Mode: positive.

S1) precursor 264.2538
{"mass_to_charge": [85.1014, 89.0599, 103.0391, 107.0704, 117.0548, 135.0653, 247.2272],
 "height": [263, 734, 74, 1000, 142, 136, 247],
 "annotation": ["C6H13+", "", "", "C4H11O3+", "", "", "C14H31O3+ (NH3 lost)"]}
What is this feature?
Ion C14H34NO3+, likely [M+NH4]+ of C14H30O3; structure open. Likely class: Organooxygen compounds. RT 10.4 min.
Chance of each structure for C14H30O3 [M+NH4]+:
  2-(2-decoxyethoxy)ethanol, CCCCCCCCCCOCCOCCO 30%
  2-[2-(8-methylnonoxy)ethoxy]ethanol, CC(C)CCCCCCCOCCOCCO 7%
  not listed 63%

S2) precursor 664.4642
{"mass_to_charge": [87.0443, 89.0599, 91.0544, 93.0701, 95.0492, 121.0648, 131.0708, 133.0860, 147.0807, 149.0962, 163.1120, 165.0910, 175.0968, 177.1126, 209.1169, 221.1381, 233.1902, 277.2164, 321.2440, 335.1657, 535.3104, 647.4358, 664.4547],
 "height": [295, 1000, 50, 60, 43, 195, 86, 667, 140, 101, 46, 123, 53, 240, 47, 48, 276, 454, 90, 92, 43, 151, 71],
 "annotation": ["C4H7O2+", "C4H9O2+", "C7H7+", "C7H9+", "C6H7O+", "C8H9O+", "C6H11O3+", "C6H13O3+", "C10H11O+", "C10H13O+", "C11H15O+", "C10H13O2+", "C8H15O4+", "C8H17O4+", "C12H17O3+", "C10H21O5+", "", "C18H29O2+", "", "", "", "C34H63O11+ (NH3 lost)", ""]}
Annotation?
Level 3: related to the [M+NH4]+ ion of Nonoxynol-9, CCCCCCCCCc1ccc(OCCOCCOCCOCCOCCOCCOCCOCCOCCO)cc1, with +CH2O (+30.0106 Da). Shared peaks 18, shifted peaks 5. Formula C34H62O11, [M+NH4]+. Treat the relationship as a lead only. RT 10.4 min.

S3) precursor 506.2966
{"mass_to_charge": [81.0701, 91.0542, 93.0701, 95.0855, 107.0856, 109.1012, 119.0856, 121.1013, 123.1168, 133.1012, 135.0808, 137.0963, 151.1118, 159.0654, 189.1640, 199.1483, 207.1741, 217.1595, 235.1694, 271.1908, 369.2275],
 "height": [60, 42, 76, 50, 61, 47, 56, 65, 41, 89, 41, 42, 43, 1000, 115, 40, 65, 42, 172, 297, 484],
 "annotation": ["C6H9+", "C7H7+", "C7H9+", "C7H11+", "C8H11+", "C8H13+", "C9H11+", "C9H13+", "C9H15+", "C10H13+", "C9H11O+", "C9H13O+", "C10H15O+", "C7H11O4+", "C14H21+", "C15H19+", "C14H23O+", "C15H21O+", "C15H23O2+", "C15H27O4+", "C20H33O6+"]}
What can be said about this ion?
Ion C24H44NO10+, likely [M+NH4]+ of C24H40O10; structure open. RT 10.1 min.

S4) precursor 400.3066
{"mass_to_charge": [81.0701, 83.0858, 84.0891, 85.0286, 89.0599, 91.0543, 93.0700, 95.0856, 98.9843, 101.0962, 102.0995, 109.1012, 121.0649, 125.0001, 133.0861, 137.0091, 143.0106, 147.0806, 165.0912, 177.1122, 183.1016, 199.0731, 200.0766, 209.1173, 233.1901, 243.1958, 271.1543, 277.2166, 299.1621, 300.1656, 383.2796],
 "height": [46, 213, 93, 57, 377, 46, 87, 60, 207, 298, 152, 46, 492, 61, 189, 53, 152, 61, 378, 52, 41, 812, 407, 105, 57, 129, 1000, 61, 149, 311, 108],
 "annotation": ["C6H9+", "C6H11+", "", "C4H5O2+", "", "C7H7+", "C7H9+", "C7H11+", "", "C6H13O+", "", "C8H13+", "C8H9O+", "", "", "", "", "C10H11O+", "C10H13O2+", "", "C10H15O3+", "", "", "C12H17O3+", "", "C14H27O3+", "C14H23O5+", "", "", "", "C22H39O5+ (NH3 lost)"]}
Identity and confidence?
Ion C22H42NO5+, likely [M+NH4]+ of C22H38O5; structure open. Likely class: Benzene and substituted derivatives. RT 10.5 min.
Chance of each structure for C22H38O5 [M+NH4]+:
  Triton X-45(n=4), CC(C)(C)CC(C)(C)c1ccc(OCCOCCOCCOCCO)cc1 44%
  not listed 56%

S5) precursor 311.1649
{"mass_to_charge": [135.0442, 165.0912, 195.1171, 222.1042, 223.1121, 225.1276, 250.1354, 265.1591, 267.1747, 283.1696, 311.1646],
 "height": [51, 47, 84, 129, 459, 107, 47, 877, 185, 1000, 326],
 "annotation": ["C8H7O2+", "C10H13O2+", "C15H15+", "C16H14O+•", "C16H15O+ (C4H8O2 lost)", "C16H17O+ (C4H6O2 lost)", "", "C19H21O+ (CH2O2 lost)", "C19H23O+ (CO2 lost)", "C19H23O2+ (CO lost)", "C20H23O3+ (precursor)"]}
Which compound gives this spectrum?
The ion is C20H23O3+. RT 10.4 min.

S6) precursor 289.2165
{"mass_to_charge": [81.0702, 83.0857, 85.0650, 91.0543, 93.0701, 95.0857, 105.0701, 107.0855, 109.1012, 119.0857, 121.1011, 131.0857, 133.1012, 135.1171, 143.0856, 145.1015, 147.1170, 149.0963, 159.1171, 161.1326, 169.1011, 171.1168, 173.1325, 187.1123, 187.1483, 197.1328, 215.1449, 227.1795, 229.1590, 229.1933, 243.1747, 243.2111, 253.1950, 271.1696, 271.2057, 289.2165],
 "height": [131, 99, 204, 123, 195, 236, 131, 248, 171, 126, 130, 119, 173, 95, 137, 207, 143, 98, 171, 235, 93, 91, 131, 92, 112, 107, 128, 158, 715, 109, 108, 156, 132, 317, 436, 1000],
 "annotation": ["C6H9+", "C6H11+", "C5H9O+", "C7H7+", "C7H9+", "C7H11+", "C8H9+", "C8H11+", "C8H13+", "C9H11+", "C9H13+", "C10H11+", "C10H13+", "C10H15+", "C11H11+", "C11H13+", "C11H15+", "C10H13O+", "C12H15+", "C12H17+", "", "C13H15+", "C13H17+", "C13H15O+", "C14H19+", "", "", "C17H23+ (C2H6O2 lost)", "C16H21O+ (C3H8O lost)", "", "C17H23O+ (C2H6O lost)", "C18H27+ (CH2O2 lost)", "C19H25+ (2 H2O lost)", "", "C19H27O+ (H2O lost)", "C19H29O2+ (precursor)"]}
What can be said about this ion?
The ion is C19H29O2+. RT 10.1 min.

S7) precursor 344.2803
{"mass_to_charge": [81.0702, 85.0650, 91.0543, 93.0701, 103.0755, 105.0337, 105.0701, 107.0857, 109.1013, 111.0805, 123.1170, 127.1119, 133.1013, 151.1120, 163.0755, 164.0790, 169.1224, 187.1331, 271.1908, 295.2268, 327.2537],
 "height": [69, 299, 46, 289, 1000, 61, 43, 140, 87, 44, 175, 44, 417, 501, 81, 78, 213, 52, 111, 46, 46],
 "annotation": ["C6H9+", "C5H9O+", "C7H7+", "C7H9+", "C5H11O2+", "C7H5O+", "C8H9+", "C8H11+", "C8H13+", "C7H11O+", "C9H15+", "C8H15O+", "C10H13+", "C10H15O+", "C10H11O2+", "", "C10H17O2+", "C10H19O3+", "C15H27O4+ (C4H11N lost)", "C18H31O3+ (CH7NO lost)", "C19H35O4+ (NH3 lost)"]}
Best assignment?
The ion is C19H38NO4+. RT 10.5 min.

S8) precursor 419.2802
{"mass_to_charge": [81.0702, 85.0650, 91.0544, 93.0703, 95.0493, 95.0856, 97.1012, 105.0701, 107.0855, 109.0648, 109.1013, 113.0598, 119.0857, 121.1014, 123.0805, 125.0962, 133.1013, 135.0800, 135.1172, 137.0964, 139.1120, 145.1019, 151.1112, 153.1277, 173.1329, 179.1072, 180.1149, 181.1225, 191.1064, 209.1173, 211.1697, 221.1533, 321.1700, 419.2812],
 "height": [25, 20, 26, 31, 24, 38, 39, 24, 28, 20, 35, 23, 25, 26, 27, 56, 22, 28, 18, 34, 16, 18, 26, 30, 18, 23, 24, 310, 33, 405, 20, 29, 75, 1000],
 "annotation": ["C6H9+", "C5H9O+", "C7H7+", "C7H9+", "C6H7O+", "C7H11+", "C7H13+", "C8H9+", "C8H11+", "C7H9O+", "C8H13+", "C6H9O2+", "C9H11+", "C9H13+", "C8H11O+", "C8H13O+", "C10H13+", "C9H11O+", "C10H15+", "C9H13O+", "C9H15O+", "C11H13+", "C10H15O+", "C10H17O+", "C13H17+", "C11H15O2+", "", "C11H17O2+", "C12H15O2+", "C12H17O3+", "C13H23O2+", "C14H21O2+", "C18H25O5+ (C7H14 lost)", "C25H39O5+ (precursor)"]}
Identity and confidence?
The ion is C25H39O5+. Likely class: Prenol lipids. RT 10.1 min.

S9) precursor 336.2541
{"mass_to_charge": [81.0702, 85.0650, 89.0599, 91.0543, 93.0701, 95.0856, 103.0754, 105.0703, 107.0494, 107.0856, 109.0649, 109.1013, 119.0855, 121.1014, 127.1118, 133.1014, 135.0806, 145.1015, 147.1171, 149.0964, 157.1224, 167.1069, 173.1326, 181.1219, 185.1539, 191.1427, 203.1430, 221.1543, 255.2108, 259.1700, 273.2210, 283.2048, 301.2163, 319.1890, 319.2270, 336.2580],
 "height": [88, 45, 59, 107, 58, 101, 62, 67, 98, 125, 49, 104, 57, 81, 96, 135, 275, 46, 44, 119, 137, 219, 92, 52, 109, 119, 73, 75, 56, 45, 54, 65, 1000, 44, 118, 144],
 "annotation": ["C6H9+", "C5H9O+", "", "C7H7+", "C7H9+", "C7H11+", "C5H11O2+", "C8H9+", "C7H7O+", "C8H11+", "C7H9O+", "C8H13+", "C9H11+", "C9H13+", "C8H15O+", "C10H13+", "C9H11O+", "C11H13+", "C11H15+", "C10H13O+", "C9H17O2+", "C10H15O2+", "C13H17+", "C11H17O2+", "C11H21O2+", "C13H19O+", "C14H19O+", "C14H21O2+", "C19H27+ (CH7NO3 lost)", "C17H23O2+ (C3H11NO lost)", "C19H29O+ (CH5NO2 lost)", "", "C20H29O2+ (H2O + NH3 lost)", "", "C20H31O3+ (NH3 lost)", ""]}
What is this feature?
The ion is C20H34NO3+. RT 10.2 min.

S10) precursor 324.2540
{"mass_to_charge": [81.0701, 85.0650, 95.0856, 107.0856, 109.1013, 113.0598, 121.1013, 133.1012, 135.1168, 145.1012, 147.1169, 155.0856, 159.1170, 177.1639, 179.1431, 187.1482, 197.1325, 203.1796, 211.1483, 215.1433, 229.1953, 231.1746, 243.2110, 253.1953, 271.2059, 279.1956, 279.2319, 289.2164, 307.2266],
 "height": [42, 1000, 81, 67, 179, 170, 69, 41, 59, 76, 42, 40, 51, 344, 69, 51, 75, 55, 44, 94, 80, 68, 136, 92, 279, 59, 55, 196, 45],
 "annotation": ["C6H9+", "C5H9O+", "C7H11+", "C8H11+", "C8H13+", "C6H9O2+", "C9H13+", "C10H13+", "C10H15+", "C11H13+", "C11H15+", "C12H11+", "C12H15+", "C13H21+", "C12H19O+", "", "", "C15H23+", "C16H19+", "", "C17H25+ (C2H9NO3 lost)", "C16H23O+ (C3H11NO2 lost)", "C18H27+ (CH7NO3 lost)", "C19H25+ (H9NO3 lost)", "C19H27O+ (2 H2O + NH3 lost)", "C17H27O3+ (C2H7N lost)", "C18H31O2+ (CH3NO lost)", "C19H29O2+ (H2O + NH3 lost)", "C19H31O3+ (NH3 lost)"]}
Best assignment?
Ion formula probably C19H34NO3+. Another ion of the same compound would help confirm this. RT 10.2 min.

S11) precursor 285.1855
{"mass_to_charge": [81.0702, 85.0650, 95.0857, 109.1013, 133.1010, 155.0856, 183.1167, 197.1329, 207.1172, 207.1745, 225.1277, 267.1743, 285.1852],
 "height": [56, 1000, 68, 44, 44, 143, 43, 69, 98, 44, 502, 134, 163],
 "annotation": ["C6H9+", "C5H9O+", "C7H11+", "C8H13+", "C10H13+", "C12H11+", "C14H15+", "C15H17+ (C4H8O2 lost)", "C16H15+ (C3H10O2 lost)", "", "C16H17O+ (C3H8O lost)", "C19H23O+ (H2O lost)", "C19H25O2+ (precursor)"]}
Best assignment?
The ion is C19H25O2+. RT 10.1 min.

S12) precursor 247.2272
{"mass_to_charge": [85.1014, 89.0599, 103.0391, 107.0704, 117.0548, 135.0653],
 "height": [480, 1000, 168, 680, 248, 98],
 "annotation": ["C6H13+", "", "", "C4H11O3+", "", ""]}
Which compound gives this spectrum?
The ion is C14H31O3+. RT 10.4 min.

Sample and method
Source given for the study: environmental samples
Acquired on: Q Exactive
Preparation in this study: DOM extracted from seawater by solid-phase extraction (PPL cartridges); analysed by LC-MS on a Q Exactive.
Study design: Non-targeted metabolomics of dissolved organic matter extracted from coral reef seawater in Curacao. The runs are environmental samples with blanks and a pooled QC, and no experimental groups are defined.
Method: Q Exactive LC-MS
Setting: coral reef
Material: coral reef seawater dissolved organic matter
Extract: solid-phase extraction (PPL)
Title: DOM - Curacao Coral Reef
